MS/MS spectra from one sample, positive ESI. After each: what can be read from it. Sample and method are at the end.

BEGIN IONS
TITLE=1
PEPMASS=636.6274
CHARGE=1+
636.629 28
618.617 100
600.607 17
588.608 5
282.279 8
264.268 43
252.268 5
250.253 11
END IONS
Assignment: Head-group and chain ions give ceramide: Cer 18:1;O2/23:0, C41H81NO3, [M+H]+. Double-bond positions are not determined. tR 8.7 min.
Annotated peaks: 250.253: C17H32N+; 252.268: C17H34N+; 264.268: C18H34N+; 282.279: C18H36NO+; 588.608: C40H78NO+; 600.607: C41H78NO+; 618.617: C41H80NO2+; 636.629: C41H82NO3+ (precursor)

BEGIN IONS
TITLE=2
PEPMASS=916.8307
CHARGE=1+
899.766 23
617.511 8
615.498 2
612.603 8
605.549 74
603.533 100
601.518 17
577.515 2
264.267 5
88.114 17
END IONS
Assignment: C58H110NO6+; most likely C58H106O6 as [M+NH4]+. No structure assigned. Likely class: Glycerolipids. (p = 0.94). tR 10.2 min.
Annotated peaks: 264.267: C18H34N+; 601.518: C39H69O4+; 603.533: C39H71O4+; 605.549: C39H73O4+; 617.511: C39H69O5+

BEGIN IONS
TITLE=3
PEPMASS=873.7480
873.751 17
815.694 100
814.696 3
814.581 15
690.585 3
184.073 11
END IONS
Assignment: Not annotated. tR 7.9 min.

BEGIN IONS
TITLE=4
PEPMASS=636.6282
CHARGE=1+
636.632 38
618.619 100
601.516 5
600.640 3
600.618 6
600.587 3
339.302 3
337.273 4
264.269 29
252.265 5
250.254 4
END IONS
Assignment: Composition C41H82NO3+; not identified further. Likely class: Sphingolipids. (p = 1.00). tR 8.1 min.
Annotated peaks: 250.254: C17H32N+; 264.269: C18H34N+; 618.619: C41H80NO2+; 636.632: C41H82NO3+ (precursor)

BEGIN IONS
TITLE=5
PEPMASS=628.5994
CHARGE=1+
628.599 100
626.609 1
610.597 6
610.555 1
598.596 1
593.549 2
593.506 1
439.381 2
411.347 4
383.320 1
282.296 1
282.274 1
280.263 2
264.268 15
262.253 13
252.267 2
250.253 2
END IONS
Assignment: Composition C42H78NO2+; not identified further. (p = 0.99). tR 8.1 min.
Annotated peaks: 250.253: C17H32N+; 262.253: C18H32N+; 264.268: C18H34N+; 280.263: C18H34NO+; 598.596: C41H76NO+; 628.599: C42H78NO2+ (precursor)

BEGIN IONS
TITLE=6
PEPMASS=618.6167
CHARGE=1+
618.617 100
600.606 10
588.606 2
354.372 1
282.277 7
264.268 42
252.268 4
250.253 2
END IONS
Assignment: Composition C41H80NO2+; not identified further. Likely class: Sphingolipids. (p = 1.00). tR 8.6 min.
Annotated peaks: 250.253: C17H32N+; 252.268: C17H34N+; 264.268: C18H34N+; 282.277: C18H36NO+; 588.606: C40H78NO+; 600.606: C41H78NO+; 618.617: C41H80NO2+ (precursor)

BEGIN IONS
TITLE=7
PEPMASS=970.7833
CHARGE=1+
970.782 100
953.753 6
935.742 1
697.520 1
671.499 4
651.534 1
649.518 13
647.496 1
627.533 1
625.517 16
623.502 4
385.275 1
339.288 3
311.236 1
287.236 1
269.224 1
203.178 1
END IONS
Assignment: Lipid: TG 60:11 (C63H100O6, [M+NH4]+). Only the total of carbons and double bonds is known. tR 10.1 min.
Annotated peaks: 203.178: C15H23+; 287.236: C20H31O+; 311.236: C22H31O+; 339.288: C21H39O3+; 623.502: C41H67O4+; 625.517: C41H69O4+; 649.518: C43H69O4+; 651.534: C43H71O4+; 671.499: C45H67O4+; 697.520: C47H69O4+; 953.753: C63H101O6+; 970.782: C63H104NO6+ (precursor)

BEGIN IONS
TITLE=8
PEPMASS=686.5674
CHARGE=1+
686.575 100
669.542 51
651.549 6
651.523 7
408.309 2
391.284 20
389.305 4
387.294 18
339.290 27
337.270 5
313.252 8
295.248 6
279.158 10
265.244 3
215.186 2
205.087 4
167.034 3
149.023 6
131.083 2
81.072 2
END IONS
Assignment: Ion formula probably C43H76NO5+. tR 7.6 min.
Annotated peaks: 149.023: C8H5O3+; 167.034: C8H7O4+; 205.087: C12H13O3+; 279.158: C16H23O4+; 313.252: C22H33O+; 339.290: C21H39O3+; 389.305: C25H41O3+; 391.284: C24H39O4+; 408.309: C24H42NO4+; 669.542: C43H73O5+; 686.575: C43H76NO5+ (precursor)

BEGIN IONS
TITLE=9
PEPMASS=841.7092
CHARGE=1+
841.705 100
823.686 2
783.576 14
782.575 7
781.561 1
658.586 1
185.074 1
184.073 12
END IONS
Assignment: Lipid: SM 44:2;O2 (C49H97N2O6P, [M+H]+). tR 8.1 min.
Annotated peaks: 184.073: C5H15NO4P+; 823.686: C49H94NO6P+•

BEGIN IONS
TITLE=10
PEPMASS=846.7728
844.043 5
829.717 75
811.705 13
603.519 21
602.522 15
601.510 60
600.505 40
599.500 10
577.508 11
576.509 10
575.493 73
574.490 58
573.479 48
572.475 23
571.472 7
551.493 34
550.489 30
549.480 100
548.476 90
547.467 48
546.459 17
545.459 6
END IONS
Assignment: No annotation. tR 9.9 min.

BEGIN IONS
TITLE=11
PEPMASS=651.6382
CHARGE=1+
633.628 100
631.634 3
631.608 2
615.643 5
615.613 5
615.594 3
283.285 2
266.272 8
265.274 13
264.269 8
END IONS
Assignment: C41H83N2O3+; most likely C41H82N2O3 as [M+H]+. No structure assigned. (p = 0.94). tR 8.5 min.
Annotated peaks: 264.269: C18H34N+; 633.628: C41H81N2O2+
Possible structures for C41H82N2O3 [M+H]+ (probability): 0.15 CCCCCCCCCCCCCC=CC(O)C(CO)NC(=O)CCCCCCCCCCCCCCCCCCCCCCN (in silico); 0.06 CCCCCCCCCCCCCC=CC(O)C(CO)NC(=O)NCCCCCCCCCCCCCCCCCCCCCC (in silico); 0.79 other

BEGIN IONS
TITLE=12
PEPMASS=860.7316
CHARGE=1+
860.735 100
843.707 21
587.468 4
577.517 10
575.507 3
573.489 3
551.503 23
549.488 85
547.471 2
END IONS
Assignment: C53H98NO7+; most likely C53H94O7 as [M+NH4]+. No structure assigned. (p = 0.98). tR 9.7 min.
Annotated peaks: 549.488: C35H65O4+; 551.503: C35H67O4+; 577.517: C37H69O4+; 587.468: C37H63O5+; 843.707: C53H95O7+; 860.735: C53H98NO7+ (precursor)

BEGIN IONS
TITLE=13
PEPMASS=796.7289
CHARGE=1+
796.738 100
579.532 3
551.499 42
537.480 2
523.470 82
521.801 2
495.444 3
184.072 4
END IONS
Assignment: C49H98NO6+; most likely C49H94O6 as [M+NH4]+. No structure assigned. (p = 0.96). tR 10.3 min.
Annotated peaks: 523.470: C33H63O4+; 796.738: C49H98NO6+ (precursor)

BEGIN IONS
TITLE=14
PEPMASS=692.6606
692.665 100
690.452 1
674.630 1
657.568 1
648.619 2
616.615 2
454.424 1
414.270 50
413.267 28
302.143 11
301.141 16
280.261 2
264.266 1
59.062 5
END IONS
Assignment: No confident match or formula. tR 8.4 min.

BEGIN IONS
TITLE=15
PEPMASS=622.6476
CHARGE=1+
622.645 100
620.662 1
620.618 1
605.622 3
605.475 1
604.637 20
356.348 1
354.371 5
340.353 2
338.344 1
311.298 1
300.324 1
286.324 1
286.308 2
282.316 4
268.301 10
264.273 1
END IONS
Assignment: C41H84NO2+; most likely C41H83NO2 as [M+H]+. No structure assigned. (p = 0.97). tR 9.1 min.
Annotated peaks: 268.301: C18H38N+; 282.316: C19H40N+; 338.344: C22H44NO+; 354.371: C23H48NO+; 604.637: C41H82NO+; 605.622: C41H81O2+; 622.645: C41H84NO2+ (precursor)
Possible structures for C41H83NO2 [M+H]+ (probability): 0.11 CCCCCCCCCCCCCCCCCCCCCCC(=O)NC(C)C(O)CCCCCCCCCCCCCCC (in silico); 0.89 other

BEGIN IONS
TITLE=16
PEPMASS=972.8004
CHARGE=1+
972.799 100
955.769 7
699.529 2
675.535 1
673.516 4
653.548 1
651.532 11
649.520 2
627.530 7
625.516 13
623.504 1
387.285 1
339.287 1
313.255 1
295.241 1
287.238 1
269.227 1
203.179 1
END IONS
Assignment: Level 3: TG 60:10 | C63H102O6 | [M+NH4]+. Only the total of carbons and double bonds is known. tR 10.2 min.
Annotated peaks: 203.179: C15H23+; 287.238: C20H31O+; 295.241: C22H31+; 623.504: C41H67O4+; 625.516: C41H69O4+; 649.520: C43H69O4+; 651.532: C43H71O4+; 653.548: C43H73O4+; 673.516: C45H69O4+; 675.535: C45H71O4+; 955.769: C63H103O6+; 972.799: C63H106NO6+ (precursor)

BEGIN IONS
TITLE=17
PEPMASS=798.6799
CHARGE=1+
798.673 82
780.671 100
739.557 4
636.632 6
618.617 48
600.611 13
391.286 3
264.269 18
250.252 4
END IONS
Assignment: Ion C47H92NO8+; neutral C47H91NO8, RDBE 3; structure open. tR 8.2 min.
Annotated peaks: 264.269: C18H34N+; 600.611: C41H78NO+; 618.617: C41H80NO2+; 636.632: C41H82NO3+; 780.671: C47H90NO7+; 798.673: C47H92NO8+ (precursor)

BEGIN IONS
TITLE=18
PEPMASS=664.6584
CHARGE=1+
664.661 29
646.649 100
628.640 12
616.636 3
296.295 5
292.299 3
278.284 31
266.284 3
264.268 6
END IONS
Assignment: Composition C43H86NO3+; not identified further. Likely class: Sphingolipids. (p = 1.00). tR 9.0 min.
Annotated peaks: 264.268: C18H34N+; 278.284: C19H36N+; 296.295: C19H38NO+; 628.640: C43H82NO+; 646.649: C43H84NO2+; 664.661: C43H86NO3+ (precursor)

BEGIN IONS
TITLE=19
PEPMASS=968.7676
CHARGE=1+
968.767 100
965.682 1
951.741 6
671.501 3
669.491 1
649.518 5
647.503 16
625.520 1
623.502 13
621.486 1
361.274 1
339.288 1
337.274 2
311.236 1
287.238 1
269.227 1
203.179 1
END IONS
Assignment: [M+NH4]+ of TG 60:12, C63H98O6 (rule-based lipid annotation). tR 9.9 min.
Annotated peaks: 203.179: C15H23+; 269.227: C20H29+; 287.238: C20H31O+; 311.236: C22H31O+; 337.274: C21H37O3+; 339.288: C21H39O3+; 361.274: C23H37O3+; 621.486: C41H65O4+; 623.502: C41H67O4+; 647.503: C43H67O4+; 649.518: C43H69O4+; 669.491: C45H65O4+; 671.501: C45H67O4+; 951.741: C63H99O6+; 968.767: C63H102NO6+ (precursor)

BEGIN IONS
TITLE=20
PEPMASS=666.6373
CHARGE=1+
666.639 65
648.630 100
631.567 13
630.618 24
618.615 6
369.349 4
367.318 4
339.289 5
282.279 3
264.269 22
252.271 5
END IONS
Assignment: [M+H]+ of Cer 42:1;O3, C42H83NO4. (p = 0.98). tR 8.7 min.
Annotated peaks: 264.269: C18H34N+; 339.289: C21H39O3+; 618.615: C41H80NO2+; 630.618: C42H80NO2+; 648.630: C42H82NO3+; 666.639: C42H84NO4+ (precursor)

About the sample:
Organism: Homo sapiens
Study design: Plasma from bariatric weight loss clinic patients with different glycemic status (normoglycemic, pre-diabetic, diabetic) and with or without neuropathy was profiled by untargeted metabolomics. The design allows comparing glycemic groups and neuropathy status.
Clinical group: normoglycemic
Method: reversed-phase LC-MS positive mode QTOF
Neuropathy: present
Material: plasma
Title: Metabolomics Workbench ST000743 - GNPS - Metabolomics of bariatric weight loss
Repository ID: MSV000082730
